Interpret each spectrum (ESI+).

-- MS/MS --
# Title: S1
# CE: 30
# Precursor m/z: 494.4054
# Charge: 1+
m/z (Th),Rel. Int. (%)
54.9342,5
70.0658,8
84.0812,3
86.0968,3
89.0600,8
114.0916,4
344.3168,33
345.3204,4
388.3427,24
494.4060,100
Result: C26H56NO7+; most likely C26H55NO7 as [M+H]+. No structure assigned. Estimated probability 0.92. tR 727 s.
Ranked candidates for C26H55NO7 [M+H]+: 0.22 CCCCCCCCCCCCN(CCOCCOCCO)CCOCCOCCOCCO (in silico); 0.78 none of these
Annotated peaks: 494.4060: C26H56NO7+ (precursor); 388.3427: C22H46NO4+; 344.3168: C20H42NO3+; 114.0916: C6H12NO+; 86.0968: C5H12N+; 84.0812: C5H10N+; 70.0658: C4H8N+

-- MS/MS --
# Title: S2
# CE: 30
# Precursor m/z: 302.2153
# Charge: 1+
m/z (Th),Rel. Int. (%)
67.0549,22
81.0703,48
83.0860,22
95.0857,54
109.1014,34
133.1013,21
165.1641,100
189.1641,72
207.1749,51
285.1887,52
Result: Ion formula C16H32NO2S+; adduct and structure open. Estimated probability 0.97. tR 728 s.
Annotated peaks: 285.1887: C16H29O2S+; 207.1749: C14H23O+; 189.1641: C14H21+; 165.1641: C12H21+; 133.1013: C10H13+; 109.1014: C8H13+; 95.0857: C7H11+; 83.0860: C6H11+; 81.0703: C6H9+; 67.0549: C5H7+

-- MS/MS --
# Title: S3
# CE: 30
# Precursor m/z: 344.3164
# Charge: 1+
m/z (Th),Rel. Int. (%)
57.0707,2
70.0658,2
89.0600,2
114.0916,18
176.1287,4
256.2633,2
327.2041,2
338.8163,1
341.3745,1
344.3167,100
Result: Ion formula C20H42NO3+; adduct and structure open. Estimated probability 0.99. tR 728 s.
Annotated peaks: 344.3167: C20H42NO3+ (precursor); 256.2633: C16H34NO+; 176.1287: C8H18NO3+; 114.0916: C6H12NO+; 70.0658: C4H8N+; 57.0707: C4H9+

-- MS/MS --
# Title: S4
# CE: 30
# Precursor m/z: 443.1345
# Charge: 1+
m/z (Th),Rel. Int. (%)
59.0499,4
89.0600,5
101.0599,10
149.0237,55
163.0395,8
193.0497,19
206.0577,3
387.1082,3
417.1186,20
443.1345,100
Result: Ion formula C23H23O9+; adduct and structure open. Another ion of the same compound would help confirm this. Estimated probability 0.97. tR 733 s.
Annotated peaks: 443.1345: C23H23O9+ (precursor); 417.1186: C21H21O9+; 387.1082: C20H19O8+; 193.0497: C10H9O4+; 163.0395: C9H7O3+; 149.0237: C8H5O3+; 101.0599: C5H9O2+; 89.0600: C4H9O2+; 59.0499: C3H7O+

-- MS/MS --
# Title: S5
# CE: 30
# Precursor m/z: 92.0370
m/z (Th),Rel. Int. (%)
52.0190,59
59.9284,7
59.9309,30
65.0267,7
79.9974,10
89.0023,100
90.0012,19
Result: Unknown. tR 739 s.

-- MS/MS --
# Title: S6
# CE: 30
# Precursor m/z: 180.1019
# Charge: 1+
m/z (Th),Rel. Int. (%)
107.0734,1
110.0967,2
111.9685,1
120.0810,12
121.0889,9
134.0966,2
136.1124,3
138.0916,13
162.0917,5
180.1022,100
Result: Ion formula C10H14NO2+; adduct and structure open. Estimated probability 0.99. tR 743 s.
Annotated peaks: 180.1022: C10H14NO2+ (precursor); 162.0917: C10H12NO+; 138.0916: C8H12NO+; 136.1124: C9H14N+; 134.0966: C9H12N+; 121.0889: C8H11N+•; 120.0810: C8H10N+; 110.0967: C7H12N+

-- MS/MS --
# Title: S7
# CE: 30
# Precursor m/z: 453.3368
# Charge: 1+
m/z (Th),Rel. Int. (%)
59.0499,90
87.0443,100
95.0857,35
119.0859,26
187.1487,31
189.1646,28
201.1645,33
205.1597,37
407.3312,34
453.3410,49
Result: Ion formula C30H45O3+; adduct and structure open. Likely class: Prenol lipids. Estimated probability 1.00. tR 746 s.
Annotated peaks: 453.3410: C30H45O3+ (precursor); 407.3312: C29H43O+; 205.1597: C14H21O+; 201.1645: C15H21+; 189.1646: C14H21+; 187.1487: C14H19+; 119.0859: C9H11+; 95.0857: C7H11+; 87.0443: C4H7O2+; 59.0499: C3H7O+

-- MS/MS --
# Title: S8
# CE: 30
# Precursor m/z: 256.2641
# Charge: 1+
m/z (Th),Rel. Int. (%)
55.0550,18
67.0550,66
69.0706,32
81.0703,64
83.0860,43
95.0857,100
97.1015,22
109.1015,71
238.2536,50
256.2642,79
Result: Ion formula C16H34NO+; adduct and structure open. Estimated probability 1.00. tR 753 s.
Annotated peaks: 256.2642: C16H34NO+ (precursor); 238.2536: C16H32N+; 109.1015: C8H13+; 97.1015: C7H13+; 95.0857: C7H11+; 83.0860: C6H11+; 81.0703: C6H9+; 69.0706: C5H9+; 67.0550: C5H7+; 55.0550: C4H7+

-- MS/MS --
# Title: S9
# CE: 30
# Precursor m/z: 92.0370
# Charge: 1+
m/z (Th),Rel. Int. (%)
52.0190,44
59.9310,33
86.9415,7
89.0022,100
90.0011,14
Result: Unassigned. tR 755 s.

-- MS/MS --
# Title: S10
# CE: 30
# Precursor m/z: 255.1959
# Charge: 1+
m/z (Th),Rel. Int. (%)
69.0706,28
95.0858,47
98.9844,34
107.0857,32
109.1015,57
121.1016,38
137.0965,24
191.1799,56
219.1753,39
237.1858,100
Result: Ion formula C15H27O3+; adduct and structure open. Estimated probability 1.00. tR 755 s.
Annotated peaks: 237.1858: C15H25O2+; 219.1753: C15H23O+; 191.1799: C14H23+; 137.0965: C9H13O+; 121.1016: C9H13+; 109.1015: C8H13+; 107.0857: C8H11+; 95.0858: C7H11+; 69.0706: C5H9+

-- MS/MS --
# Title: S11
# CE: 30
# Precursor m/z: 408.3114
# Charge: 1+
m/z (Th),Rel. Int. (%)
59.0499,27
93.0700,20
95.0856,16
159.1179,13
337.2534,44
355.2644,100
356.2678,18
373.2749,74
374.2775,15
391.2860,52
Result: Ion formula C24H42NO4+; adduct and structure open. Likely class: Steroids and steroid derivatives. Estimated probability 1.00. tR 758 s.
Annotated peaks: 391.2860: C24H39O4+; 373.2749: C24H37O3+; 355.2644: C24H35O2+; 337.2534: C24H33O+; 159.1179: C12H15+; 95.0856: C7H11+; 93.0700: C7H9+; 59.0499: C3H7O+

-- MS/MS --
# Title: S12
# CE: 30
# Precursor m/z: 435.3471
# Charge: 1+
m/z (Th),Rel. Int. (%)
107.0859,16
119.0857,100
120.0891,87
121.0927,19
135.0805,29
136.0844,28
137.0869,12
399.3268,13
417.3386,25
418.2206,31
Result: Ion formula C27H47O4+; adduct and structure open. Estimated probability 0.95. tR 763 s.
Ranked candidates for C27H46O4 [M+H]+: 0.04 cholest-7-en-3beta,5alpha,6alpha,9alpha-tetrol, CC(C)CCCC(C)C1CCC2C3=CC(O)C4(O)CC(O)CCC4(C)C3(O)CCC21C; 0.04 CC(C)CCCC(C)C1CCC(C2=CC(O)C3CC(O)CCC3(C)C2=O)C1(C)CCO; 0.03 CC(C)CCCC(C)C1CCC2C3CC=C4CC(O)C(O)C(O)(O)C4(C)C3CCC12C; 0.89 none of these
Annotated peaks: 417.3386: C27H45O3+; 399.3268: C27H43O2+; 135.0805: C9H11O+; 119.0857: C9H11+; 107.0859: C8H11+

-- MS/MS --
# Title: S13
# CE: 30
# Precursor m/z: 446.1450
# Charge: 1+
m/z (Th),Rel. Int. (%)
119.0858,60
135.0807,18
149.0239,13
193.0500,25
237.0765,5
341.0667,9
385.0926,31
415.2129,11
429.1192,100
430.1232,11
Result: Ion formula C22H24NO9+; adduct and structure open. Another ion of the same compound would help confirm this. Estimated probability 0.93. tR 765 s.
Annotated peaks: 429.1192: C22H21O9+; 385.0926: C20H17O8+; 341.0667: C18H13O7+; 237.0765: C12H13O5+; 193.0500: C10H9O4+; 149.0239: C8H5O3+; 135.0807: C9H11O+; 119.0858: C9H11+

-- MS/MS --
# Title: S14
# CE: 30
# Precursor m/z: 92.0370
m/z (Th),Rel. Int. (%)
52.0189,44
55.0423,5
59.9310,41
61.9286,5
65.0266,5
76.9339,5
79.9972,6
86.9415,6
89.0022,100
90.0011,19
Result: Unassigned. tR 770 s.

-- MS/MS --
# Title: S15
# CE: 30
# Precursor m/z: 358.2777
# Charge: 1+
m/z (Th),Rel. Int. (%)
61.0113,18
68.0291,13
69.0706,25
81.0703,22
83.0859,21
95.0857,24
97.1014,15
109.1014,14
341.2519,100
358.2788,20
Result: C20H40NO2S+ fits the precursor and fragments; [M+H]+ of C20H39NO2S. Structure not assigned. tR 773 s.
Annotated peaks: 358.2788: C20H40NO2S+ (precursor); 341.2519: C20H37O2S+; 109.1014: C8H13+; 97.1014: C7H13+; 95.0857: C7H11+; 83.0859: C6H11+; 81.0703: C6H9+; 69.0706: C5H9+; 61.0113: C2H5S+

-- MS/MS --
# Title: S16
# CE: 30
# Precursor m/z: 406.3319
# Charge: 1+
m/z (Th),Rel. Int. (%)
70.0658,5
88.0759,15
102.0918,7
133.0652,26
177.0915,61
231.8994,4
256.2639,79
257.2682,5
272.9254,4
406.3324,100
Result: Ion formula C25H44NO3+; adduct and structure open. Another ion of the same compound would help confirm this. Estimated probability 0.97. tR 778 s.
Annotated peaks: 406.3324: C25H44NO3+ (precursor); 256.2639: C16H34NO+; 177.0915: C11H13O2+; 133.0652: C9H9O+; 102.0918: C5H12NO+; 88.0759: C4H10NO+; 70.0658: C4H8N+

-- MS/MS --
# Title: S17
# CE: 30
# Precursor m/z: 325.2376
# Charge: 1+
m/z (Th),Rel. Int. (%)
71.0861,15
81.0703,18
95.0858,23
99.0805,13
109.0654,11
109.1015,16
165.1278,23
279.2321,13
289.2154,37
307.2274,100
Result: C19H33O4+; most likely C19H32O4 as [M+H]+. No structure assigned. Estimated probability 0.90. tR 792 s.
Annotated peaks: 307.2274: C19H31O3+; 289.2154: C19H29O2+; 279.2321: C18H31O2+; 165.1278: C11H17O+; 109.1015: C8H13+; 109.0654: C7H9O+; 99.0805: C6H11O+; 95.0858: C7H11+; 81.0703: C6H9+; 71.0861: C5H11+

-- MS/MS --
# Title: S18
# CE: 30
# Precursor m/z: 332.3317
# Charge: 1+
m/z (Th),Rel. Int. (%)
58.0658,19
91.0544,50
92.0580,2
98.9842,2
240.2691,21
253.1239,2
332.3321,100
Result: Ion formula C23H42N+; adduct and structure open. Likely class: Benzene and substituted derivatives. Estimated probability 1.00. tR 792 s.
Annotated peaks: 332.3321: C23H42N+ (precursor); 240.2691: C16H34N+; 91.0544: C7H7+; 58.0658: C3H8N+

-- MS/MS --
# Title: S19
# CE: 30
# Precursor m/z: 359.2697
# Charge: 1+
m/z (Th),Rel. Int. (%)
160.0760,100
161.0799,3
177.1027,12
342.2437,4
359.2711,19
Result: C22H35N2O2+; most likely C22H34N2O2 as [M+H]+. No structure assigned. Likely class: Indoles and derivatives. Estimated probability 0.97. tR 797 s.
Ranked candidates for C22H34N2O2 [M+H]+: 0.44 N-[2-(5-hydroxy-1H-indol-3-yl)ethyl]dodecanamide, CCCCCCCCCCCC(=O)NCCc1c[nH]c2ccc(O)cc12; 0.56 none of these
Annotated peaks: 359.2711: C22H35N2O2+ (precursor); 342.2437: C22H32NO2+; 177.1027: C10H13N2O+; 160.0760: C10H10NO+

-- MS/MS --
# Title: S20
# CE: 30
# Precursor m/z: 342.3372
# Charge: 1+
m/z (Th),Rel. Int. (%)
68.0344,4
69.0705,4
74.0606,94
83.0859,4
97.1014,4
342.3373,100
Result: C21H44NO2+; most likely C21H43NO2 as [M+H]+. No structure assigned. Estimated probability 0.89. tR 798 s.
Annotated peaks: 342.3373: C21H44NO2+ (precursor); 83.0859: C6H11+; 74.0606: C3H8NO+; 69.0705: C5H9+

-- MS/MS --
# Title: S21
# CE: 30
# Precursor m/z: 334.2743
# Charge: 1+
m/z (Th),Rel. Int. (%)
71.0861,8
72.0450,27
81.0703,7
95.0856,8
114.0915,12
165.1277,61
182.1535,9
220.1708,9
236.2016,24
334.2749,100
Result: Ion formula probably C21H36NO2+. Estimated probability 0.63. tR 800 s.
Annotated peaks: 334.2749: C21H36NO2+ (precursor); 236.2016: C15H26NO+; 220.1708: C14H22NO+; 182.1535: C11H20NO+; 165.1277: C11H17O+; 114.0915: C6H12NO+; 95.0856: C7H11+; 81.0703: C6H9+; 72.0450: C3H6NO+; 71.0861: C5H11+

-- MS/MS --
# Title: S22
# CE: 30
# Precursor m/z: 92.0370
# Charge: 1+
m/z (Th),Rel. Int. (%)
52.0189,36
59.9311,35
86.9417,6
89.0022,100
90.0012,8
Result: Unassigned. tR 802 s.

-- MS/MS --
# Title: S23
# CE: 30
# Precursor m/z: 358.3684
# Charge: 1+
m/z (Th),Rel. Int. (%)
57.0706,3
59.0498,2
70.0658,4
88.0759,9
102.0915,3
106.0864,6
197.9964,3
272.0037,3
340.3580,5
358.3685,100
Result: Level 3: related to the [M+H]+ ion of Lauryldiethanolamine, CCCCCCCCCCCCN(CCO)CCO, with +C6H12 (+84.0939 Da). Formula C22H47NO2, [M+H]+. The formula is firmer than the structure. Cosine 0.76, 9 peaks. tR 802 s.
Annotated peaks: 358.3685: C22H48NO2+ (precursor); 340.3580: C22H46NO+; 106.0864: C4H12NO2+; 102.0915: C5H12NO+; 88.0759: C4H10NO+; 70.0658: C4H8N+; 57.0706: C4H9+

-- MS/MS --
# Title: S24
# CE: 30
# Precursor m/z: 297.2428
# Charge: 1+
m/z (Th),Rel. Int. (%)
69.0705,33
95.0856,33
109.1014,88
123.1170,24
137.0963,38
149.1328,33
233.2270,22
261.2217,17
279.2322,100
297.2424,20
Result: Level 3: related to FA 16:1, with +C2H2O (+42.0106 Da). That gives C18H32O3 ([M+H]+). The link is tentative. tR 804 s.
Annotated peaks: 297.2424: C18H33O3+ (precursor); 279.2322: C18H31O2+; 261.2217: C18H29O+; 149.1328: C11H17+; 137.0963: C9H13O+; 123.1170: C9H15+; 109.1014: C8H13+; 95.0856: C7H11+; 69.0705: C5H9+

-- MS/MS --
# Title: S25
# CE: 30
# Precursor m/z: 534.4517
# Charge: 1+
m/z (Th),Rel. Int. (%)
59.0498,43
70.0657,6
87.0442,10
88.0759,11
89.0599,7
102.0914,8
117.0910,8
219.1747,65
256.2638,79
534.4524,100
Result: Formula only (level 4): ion C33H60NO4+; adduct uncertain. tR 805 s.
Annotated peaks: 534.4524: C33H60NO4+ (precursor); 256.2638: C16H34NO+; 219.1747: C15H23O+; 117.0910: C6H13O2+; 87.0442: C4H7O2+; 59.0498: C3H7O+

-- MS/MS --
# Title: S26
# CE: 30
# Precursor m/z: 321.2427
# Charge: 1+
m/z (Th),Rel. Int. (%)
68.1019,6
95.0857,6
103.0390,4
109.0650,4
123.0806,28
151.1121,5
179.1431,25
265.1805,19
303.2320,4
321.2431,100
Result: Ion formula C20H33O3+; adduct and structure open. Estimated probability 1.00. tR 806 s.
Annotated peaks: 321.2431: C20H33O3+ (precursor); 303.2320: C20H31O2+; 265.1805: C16H25O3+; 179.1431: C12H19O+; 151.1121: C10H15O+; 123.0806: C8H11O+; 109.0650: C7H9O+; 103.0390: C4H7O3+; 95.0857: C7H11+

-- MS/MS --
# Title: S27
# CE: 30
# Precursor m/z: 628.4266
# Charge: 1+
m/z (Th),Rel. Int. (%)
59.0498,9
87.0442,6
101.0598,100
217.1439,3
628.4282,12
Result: Formula C30H58O12 ([M+NH4]+), rings plus double bonds: 2. No structure assigned. tR 821 s.
Annotated peaks: 628.4282: C30H62NO12+ (precursor); 101.0598: C5H9O2+; 87.0442: C4H7O2+; 59.0498: C3H7O+

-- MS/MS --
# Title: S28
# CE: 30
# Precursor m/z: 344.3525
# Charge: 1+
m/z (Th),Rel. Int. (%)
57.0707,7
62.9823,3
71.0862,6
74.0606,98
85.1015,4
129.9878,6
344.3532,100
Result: C21H46NO2+; most likely C21H45NO2 as [M+H]+. No structure assigned. Estimated probability 0.98. tR 821 s.
Ranked candidates for C21H45NO2 [M+H]+: 0.10 1-amino-3-octadecoxypropan-2-ol, CCCCCCCCCCCCCCCCCCOCC(O)CN; 0.04 2-amino-3-octadecoxypropan-1-ol, CCCCCCCCCCCCCCCCCCOCC(N)CO; 0.86 none of these
Annotated peaks: 344.3532: C21H46NO2+ (precursor); 74.0606: C3H8NO+; 71.0862: C5H11+; 57.0707: C4H9+

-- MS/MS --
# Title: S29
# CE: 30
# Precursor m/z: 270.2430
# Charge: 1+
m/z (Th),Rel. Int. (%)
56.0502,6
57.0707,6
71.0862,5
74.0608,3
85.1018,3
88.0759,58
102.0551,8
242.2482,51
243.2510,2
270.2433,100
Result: C16H32NO2+; most likely C16H31NO2 as [M+H]+. No structure assigned. Estimated probability 0.82. tR 822 s.
Annotated peaks: 270.2433: C16H32NO2+ (precursor); 242.2482: C15H32NO+; 102.0551: C4H8NO2+; 88.0759: C4H10NO+; 85.1018: C6H13+; 74.0608: C3H8NO+; 71.0862: C5H11+; 57.0707: C4H9+; 56.0502: C3H6N+

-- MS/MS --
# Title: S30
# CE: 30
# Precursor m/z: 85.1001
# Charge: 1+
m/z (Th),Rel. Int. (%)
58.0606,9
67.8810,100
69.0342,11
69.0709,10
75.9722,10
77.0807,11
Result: No annotation. tR 833 s.

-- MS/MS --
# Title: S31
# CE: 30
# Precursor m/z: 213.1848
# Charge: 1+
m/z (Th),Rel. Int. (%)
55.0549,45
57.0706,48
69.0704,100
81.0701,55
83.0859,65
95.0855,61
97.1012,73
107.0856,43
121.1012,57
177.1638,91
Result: Ion formula C13H25O2+; adduct and structure open. Estimated probability 1.00. tR 837 s.
Ranked candidates: 0.04 13-Hydroxytridecanoic acid, O=C(O)CCCCCCCCCCCCO as [M+H-H2O]+; 0.04 delta-Tridecalactone, CCCCCCCCC1CCCC(=O)O1 as [M+H]+; 0.03 8-hydroxytridecanoic acid, CCCCCC(O)CCCCCCC(=O)O as [M+H-H2O]+; 0.89 none of these
Annotated peaks: 177.1638: C13H21+; 107.0856: C8H11+; 97.1012: C7H13+; 95.0855: C7H11+; 83.0859: C6H11+; 81.0701: C6H9+; 69.0704: C5H9+; 57.0706: C4H9+; 55.0549: C4H7+

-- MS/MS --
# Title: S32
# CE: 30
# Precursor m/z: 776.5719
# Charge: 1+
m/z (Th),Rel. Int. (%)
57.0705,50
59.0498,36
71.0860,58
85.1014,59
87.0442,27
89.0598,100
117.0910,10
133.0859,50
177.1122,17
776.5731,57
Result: C38H82NO14+; most likely C38H78O14 as [M+NH4]+. No structure assigned. Likely class: Organooxygen compounds. Estimated probability 0.90. tR 842 s.
Ranked candidates for C38H78O14 [M+NH4]+: 0.47 CCCCCCCCCCCCOCCOCCOCCOCCOCCOCCOCCOCCOCCOCCOCCOCCOCCO; 0.53 none of these
Annotated peaks: 776.5731: C38H82NO14+ (precursor); 177.1122: C8H17O4+; 133.0859: C6H13O3+; 117.0910: C6H13O2+; 89.0598: C4H9O2+; 87.0442: C4H7O2+; 85.1014: C6H13+; 71.0860: C5H11+; 59.0498: C3H7O+; 57.0705: C4H9+

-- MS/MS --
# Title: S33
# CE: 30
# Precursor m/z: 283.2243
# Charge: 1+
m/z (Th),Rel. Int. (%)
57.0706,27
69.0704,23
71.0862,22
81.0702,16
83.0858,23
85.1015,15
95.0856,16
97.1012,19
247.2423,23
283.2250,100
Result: C15H32NaO3+; most likely C15H32O3 as [M+Na]+. No structure assigned. Likely class: Organooxygen compounds. Another ion of the same compound would help confirm this. Estimated probability 0.90. tR 843 s.
Annotated peaks: 283.2250: C15H32NaO3+ (precursor); 97.1012: C7H13+; 95.0856: C7H11+; 85.1015: C6H13+; 83.0858: C6H11+; 81.0702: C6H9+; 71.0862: C5H11+; 69.0704: C5H9+; 57.0706: C4H9+

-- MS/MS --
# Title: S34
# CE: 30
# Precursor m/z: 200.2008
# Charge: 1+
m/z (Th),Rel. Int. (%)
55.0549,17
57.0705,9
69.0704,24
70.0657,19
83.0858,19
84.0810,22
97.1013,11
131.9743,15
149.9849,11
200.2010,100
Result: C12H26NO+; most likely C12H25NO as [M+H]+. No structure assigned. Estimated probability 0.84. tR 849 s.
Annotated peaks: 200.2010: C12H26NO+ (precursor); 97.1013: C7H13+; 84.0810: C5H10N+; 83.0858: C6H11+; 70.0657: C4H8N+; 69.0704: C5H9+; 57.0705: C4H9+; 55.0549: C4H7+

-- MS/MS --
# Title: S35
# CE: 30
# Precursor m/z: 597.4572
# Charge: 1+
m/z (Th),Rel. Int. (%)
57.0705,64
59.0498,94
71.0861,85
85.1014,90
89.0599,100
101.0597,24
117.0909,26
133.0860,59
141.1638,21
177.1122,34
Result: C31H65O10+; most likely C31H64O10 as [M+H]+. No structure assigned. Likely class: Organooxygen compounds. Estimated probability 0.94. tR 875 s.
Ranked candidates for C31H64O10 [M+H]+: 0.29 CCCCCCCCCCCCCOCCOCCOCCOCCOCCOCCOCCOCCOCCO; 0.06 CC(C)CCCCCCCCCCOCCOCCOCCOCCOCCOCCOCCOCCOCCO; 0.03 CCCCCCCCCCC(C)COCCOCCOCCOCCOCCOCCOCCOCCOCCO; 0.62 none of these
Annotated peaks: 177.1122: C8H17O4+; 141.1638: C10H21+; 133.0860: C6H13O3+; 117.0909: C6H13O2+; 101.0597: C5H9O2+; 89.0599: C4H9O2+; 85.1014: C6H13+; 71.0861: C5H11+; 59.0498: C3H7O+; 57.0705: C4H9+

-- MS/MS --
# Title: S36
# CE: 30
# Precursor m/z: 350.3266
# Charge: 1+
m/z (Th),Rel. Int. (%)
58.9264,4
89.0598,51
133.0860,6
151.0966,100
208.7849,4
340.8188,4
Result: C19H44NO4+; most likely C19H40O4 as [M+NH4]+. No structure assigned. Likely class: Organooxygen compounds. Estimated probability 0.93. tR 881 s.
Ranked candidates for C19H40O4 [M+NH4]+: 0.50 2-[2-(2-tridecoxyethoxy)ethoxy]ethanol, CCCCCCCCCCCCCOCCOCCOCCO; 0.09 2-[2-(2-tridecan-2-yloxyethoxy)ethoxy]ethanol, CCCCCCCCCCCC(C)OCCOCCOCCO; 0.41 none of these
Annotated peaks: 151.0966: C6H15O4+

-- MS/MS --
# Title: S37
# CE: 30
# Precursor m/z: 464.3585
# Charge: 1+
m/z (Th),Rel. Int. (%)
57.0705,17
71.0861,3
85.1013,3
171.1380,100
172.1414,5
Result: Best structure, with high confidence: Tetraethylene glycol di(2-ethylhexanoate), CCCCC(CC)C(=O)OCCOCCOCCOCCOC(=O)C(CC)CCCC (C24H46O7, [M+NH4]+). Likely class: Fatty Acyls. Estimated probability 0.90. tR 887 s.
Ranked candidates for C24H46O7 [M+NH4]+: 0.90 Tetraethylene glycol di(2-ethylhexanoate), CCCCC(CC)C(=O)OCCOCCOCCOCCOC(=O)C(CC)CCCC; 0.10 none of these
Annotated peaks: 171.1380: C10H19O2+ (piece *CCOC(=O)C(CC)CCCC); 57.0705: C4H9+ (piece *CCCC)

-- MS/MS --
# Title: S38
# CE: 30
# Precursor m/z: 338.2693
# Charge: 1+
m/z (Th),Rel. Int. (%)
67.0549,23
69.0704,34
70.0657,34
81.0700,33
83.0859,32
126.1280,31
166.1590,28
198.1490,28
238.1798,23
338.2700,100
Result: Ion formula C20H36NO3+; adduct and structure open. Estimated probability 0.99. tR 888 s.
Annotated peaks: 338.2700: C20H36NO3+ (precursor); 238.1798: C14H24NO2+; 198.1490: C11H20NO2+; 166.1590: C11H20N+; 126.1280: C8H16N+; 83.0859: C6H11+; 81.0700: C6H9+; 70.0657: C4H8N+; 69.0704: C5H9+; 67.0549: C5H7+

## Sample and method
Instrument: Thermo Scientific Q Exactive Plus
Repository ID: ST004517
